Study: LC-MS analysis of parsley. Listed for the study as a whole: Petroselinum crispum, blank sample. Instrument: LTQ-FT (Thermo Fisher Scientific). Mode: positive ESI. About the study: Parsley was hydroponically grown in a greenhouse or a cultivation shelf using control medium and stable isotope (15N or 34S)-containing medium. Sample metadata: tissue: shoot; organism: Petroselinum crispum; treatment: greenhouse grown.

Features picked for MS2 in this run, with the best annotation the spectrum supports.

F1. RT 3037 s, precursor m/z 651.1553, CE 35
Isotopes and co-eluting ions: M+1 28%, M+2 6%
strong (>30%): 519.076 [C23H19O14+] 271.082 [C12H15O7+]
medium (5-30%): 565.027 433.166 [C26H25O6+]
weak (<5%): 475.104
-> C29H31O17+ fits the precursor and fragments; [M+H]+ of C29H30O17. Structure not assigned.

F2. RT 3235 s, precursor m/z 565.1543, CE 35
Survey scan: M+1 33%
strong (>30%): 433.045 271.061 [C15H11O5+]
weak (<5%): 403.108 317.164
-> Ion formula C26H29O14+; adduct and structure open.
Chance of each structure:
- Apiin, O=c1cc(-c2ccc(O)cc2)oc2cc(OC3OC(CO)C(O)C(O)C3OC3OCC(O)(CO)C3O)cc(O)c12 as [M+H]+, p=0.26
- Pelargonidin 3-lathyroside, OCC1OC(Oc2cc3c(O)cc(O)cc3[o+]c2-c2ccc(O)cc2)C(OC2OCC(O)C(O)C2O)C(O)C1O as [M]+, p=0.05
- none of these, p=0.69

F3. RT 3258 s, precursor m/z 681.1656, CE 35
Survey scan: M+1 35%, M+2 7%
strong (>30%): 549.123 [C25H25O14+] 301.077 [C9H17O11+]
medium (5-30%): 595.109 [C29H23O14+ (loss of CH10O4)] 286.091
weak (<5%): 663.143 505.190 463.126 [C22H23O11+] 258.023
-> Best ion formula, uncertain: C30H33O18+.
Chance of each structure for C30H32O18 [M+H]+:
- Chrysoeriol 7-O-(6''-malonyl-apiosyl-glucoside), COc1cc(-c2cc(=O)c3c(O)cc(OC4OC(COC(=O)CC(=O)O)C(O)C(O)C4OC4OCC(O)(CO)C4O)cc3o2)ccc1O, p=0.30
- none of these, p=0.70

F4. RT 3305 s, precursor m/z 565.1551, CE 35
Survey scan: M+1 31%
strong (>30%): 433.078 [C20H17O11+] 271.025
weak (<5%): 547.185 403.145
-> Best ion formula, uncertain: C26H29O14+.
Chance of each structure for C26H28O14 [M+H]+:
- O=c1c(OC2OC(CO)CC(OC3OCC(O)C(O)C3O)C2O)c(-c2ccc(O)cc2)oc2cc(O)cc(O)c12, p=0.04
- Schaftoside, O=c1cc(-c2ccc(O)cc2)oc2c(C3OCC(O)C(O)C3O)c(O)c(C3OC(CO)C(O)C(O)C3O)c(O)c12, p=0.04
- Apiin, O=c1cc(-c2ccc(O)cc2)oc2cc(OC3OC(CO)C(O)C(O)C3OC3OCC(O)(CO)C3O)cc(O)c12, p=0.03
- none of these, p=0.89

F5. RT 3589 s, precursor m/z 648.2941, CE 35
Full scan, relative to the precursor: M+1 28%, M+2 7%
strong (>30%): 519.251
medium (5-30%): 630.257 [C33H35FN6O6+•] 573.223 [C30H30FN6O5+ (loss of C3H9NO)] 501.282 444.175 372.953
weak (<5%): 548.475 399.094 388.262 317.099 275.083 263.156 [C15H20FN2O+]
-> Formula only (level 4): C33H38FN7O6, [M+H]+.

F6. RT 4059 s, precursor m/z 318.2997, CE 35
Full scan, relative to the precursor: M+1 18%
strong (>30%): 300.341 270.279 [C17H36NO+ (loss of CH4O2)]
medium (5-30%): 282.305 122.059
weak (<5%): 301.170 256.180 118.087
-> Ion formula C18H40NO3+; adduct and structure open.

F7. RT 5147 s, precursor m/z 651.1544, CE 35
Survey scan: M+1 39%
strong (>30%): 519.129 [C28H23O10+] 271.060 [C15H11O5+]
medium (5-30%): 565.082 [C24H21O16+ (loss of C5H10O)]
weak (<5%): 475.011 433.042 403.146
-> Level 4: C29H30O17 | [M+H]+.
